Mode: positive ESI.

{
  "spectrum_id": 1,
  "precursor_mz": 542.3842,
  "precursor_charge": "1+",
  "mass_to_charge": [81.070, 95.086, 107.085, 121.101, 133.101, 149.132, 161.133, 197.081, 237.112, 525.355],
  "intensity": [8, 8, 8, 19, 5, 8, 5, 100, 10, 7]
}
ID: Likely formula C33H48O5 ([M+NH4]+, ion C33H52NO5+). Eluted at 18.3 min.
Fragment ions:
525.355 C33H49O5+ (loss of NH3)
237.112 C13H17O4+
197.081 C10H13O4+
161.133 C12H17+
149.132 C11H17+
133.101 C10H13+
121.101 C9H13+
107.085 C8H11+
95.086 C7H11+
81.070 C6H9+

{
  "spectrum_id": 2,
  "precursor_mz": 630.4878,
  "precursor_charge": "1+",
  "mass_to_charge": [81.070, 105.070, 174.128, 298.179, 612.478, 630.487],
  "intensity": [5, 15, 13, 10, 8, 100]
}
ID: Best ion formula, uncertain: C42H64NO3+. Eluted at 20.6 min.
Fragment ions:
630.487 precursor
612.478 C42H62NO2+ (loss of H2O)
298.179 C19H24NO2+
174.128 C12H16N+
105.070 C8H9+
81.070 C6H9+

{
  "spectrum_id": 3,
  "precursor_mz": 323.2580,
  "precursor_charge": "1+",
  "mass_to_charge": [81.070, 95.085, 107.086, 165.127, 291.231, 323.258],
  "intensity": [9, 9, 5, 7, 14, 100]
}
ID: Likely formula C20H34O3 ([M+H]+, ion C20H35O3+). Eluted at 17.9 min.
Fragment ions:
323.258 precursor
291.231 C19H31O2+ (loss of CH4O)
165.127 C11H17O+ (loss of C9H18O2)
107.086 C8H11+
95.085 C7H11+
81.070 C6H9+
Ranked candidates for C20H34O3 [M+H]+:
6% methyl 8-(5-hexyl-4-methylfuran-2-yl)octanoate, CCCCCCc1oc(CCCCCCCC(=O)OC)cc1C
4% methyl 8-(5-hexyl-3-methylfuran-2-yl)octanoate, CCCCCCc1cc(C)c(CCCCCCCC(=O)OC)o1
90% something else

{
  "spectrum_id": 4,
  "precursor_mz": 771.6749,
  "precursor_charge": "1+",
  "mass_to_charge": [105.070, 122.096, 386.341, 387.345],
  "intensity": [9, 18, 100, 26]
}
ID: The ion is C52H87N2O2+. Eluted at 18.3 min.
Fragment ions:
386.341 C26H44NO+
122.096 C8H12N+
105.070 C8H9+

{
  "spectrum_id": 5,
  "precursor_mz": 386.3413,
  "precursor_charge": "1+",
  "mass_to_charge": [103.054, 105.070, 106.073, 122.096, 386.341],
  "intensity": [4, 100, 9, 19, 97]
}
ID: The ion is C26H44NO+. Eluted at 18.2 min.
Fragment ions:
386.341 precursor
122.096 C8H12N+
105.070 C8H9+
103.054 C8H7+

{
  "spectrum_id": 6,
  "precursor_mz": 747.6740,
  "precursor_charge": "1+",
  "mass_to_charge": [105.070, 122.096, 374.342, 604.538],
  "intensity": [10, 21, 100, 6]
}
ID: The ion is C50H87N2O2+. Eluted at 18.7 min.
Fragment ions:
374.342 C25H44NO+
122.096 C8H12N+
105.070 C8H9+

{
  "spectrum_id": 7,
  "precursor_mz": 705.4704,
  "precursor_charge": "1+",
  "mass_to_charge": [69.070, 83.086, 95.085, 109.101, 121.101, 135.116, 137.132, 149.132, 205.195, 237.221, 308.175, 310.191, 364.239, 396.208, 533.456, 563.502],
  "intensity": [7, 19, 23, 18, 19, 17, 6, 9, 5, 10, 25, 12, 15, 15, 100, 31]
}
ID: Likely formula C37H69O10P ([M+H]+, ion C37H70O10P+). Eluted at 19.1 min.
Fragment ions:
563.502 C36H67O4+ (loss of CH3O6P)
533.456 C34H61O4+ (loss of C3H9O6P)
237.221 C16H29O+
205.195 C15H25+
149.132 C11H17+
137.132 C10H17+
135.116 C10H15+
121.101 C9H13+
109.101 C8H13+
95.085 C7H11+
83.086 C6H11+
69.070 C5H9+

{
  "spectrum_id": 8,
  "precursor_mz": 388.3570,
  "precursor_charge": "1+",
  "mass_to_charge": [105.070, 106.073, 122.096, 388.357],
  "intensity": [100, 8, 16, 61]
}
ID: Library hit: CCCCCCCCCCCCCCCCCC(=O)NCCc1ccccc1; C26H45NO; [M+H]+. Branching and double-bond position are not determined by this spectrum. Eluted at 19.3 min.
Fragment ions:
388.357 precursor
122.096 C8H12N+
105.070 C8H9+

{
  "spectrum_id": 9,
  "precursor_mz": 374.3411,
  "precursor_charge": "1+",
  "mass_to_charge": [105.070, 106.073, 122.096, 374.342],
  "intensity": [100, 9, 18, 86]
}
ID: The ion is C25H44NO+. Likely class: Fatty Acyls. Eluted at 18.7 min.
Fragment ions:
374.342 precursor
122.096 C8H12N+
105.070 C8H9+

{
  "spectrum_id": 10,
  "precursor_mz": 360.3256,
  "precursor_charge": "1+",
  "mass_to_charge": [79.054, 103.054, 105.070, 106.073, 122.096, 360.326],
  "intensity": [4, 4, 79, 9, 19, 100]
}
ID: C16 0 N-Acyl 2-phenylethylamine, C24H41NO, [M+H]+, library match (level 2). SMILES CCCCCCCCCCCCCCCC(=O)NCCc1ccccc1 Chain isomers are possible. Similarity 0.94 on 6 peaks. Eluted at 18.1 min.
Fragment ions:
360.326 precursor
122.096 C8H12N+
105.070 C8H9+
103.054 C8H7+

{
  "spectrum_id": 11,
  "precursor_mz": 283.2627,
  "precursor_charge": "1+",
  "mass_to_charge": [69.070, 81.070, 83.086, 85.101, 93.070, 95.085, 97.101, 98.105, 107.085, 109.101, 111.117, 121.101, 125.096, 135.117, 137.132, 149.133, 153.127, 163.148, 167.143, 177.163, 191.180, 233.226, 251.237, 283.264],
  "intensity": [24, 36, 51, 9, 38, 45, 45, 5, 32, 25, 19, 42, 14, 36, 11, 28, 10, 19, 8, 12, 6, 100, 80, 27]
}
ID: The ion is C18H35O2+. Eluted at 18.7 min.
Fragment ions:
283.264 precursor
251.237 C17H31O+ (loss of CH4O)
233.226 C17H29+ (loss of CH6O2)
167.143 C11H19O+ (loss of C7H16O)
153.127 C10H17O+ (loss of C8H18O)
149.133 C11H17+ (loss of C7H18O2)
137.132 C10H17+ (loss of C8H18O2)
135.117 C10H15+ (loss of C8H20O2)
125.096 C8H13O+ (loss of C10H22O)
121.101 C9H13+ (loss of C9H22O2)
111.117 C8H15+ (loss of C10H20O2)
109.101 C8H13+ (loss of C10H22O2)
107.085 C8H11+ (loss of C10H24O2)
97.101 C7H13+ (loss of C11H22O2)
95.085 C7H11+ (loss of C11H24O2)
93.070 C7H9+ (loss of C11H26O2)
85.101 C6H13+ (loss of C12H22O2)
83.086 C6H11+
81.070 C6H9+
69.070 C5H9+

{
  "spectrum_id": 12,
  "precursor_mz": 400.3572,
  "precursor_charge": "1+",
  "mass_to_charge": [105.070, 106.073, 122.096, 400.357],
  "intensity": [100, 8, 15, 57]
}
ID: Likely formula C27H45NO ([M+H]+, ion C27H46NO+). Eluted at 18.9 min.
Fragment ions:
400.357 precursor
122.096 C8H12N+
105.070 C8H9+

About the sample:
Organism: Pseudoalteromonas
Acquired on: impact II
Preparation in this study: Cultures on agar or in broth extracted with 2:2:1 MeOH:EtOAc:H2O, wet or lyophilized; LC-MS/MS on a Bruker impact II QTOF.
Strain: DL2-H3
Medium: agar
Extract: Lyophilized
Dataset: Bacterial Isolates from Scleractinia Coral
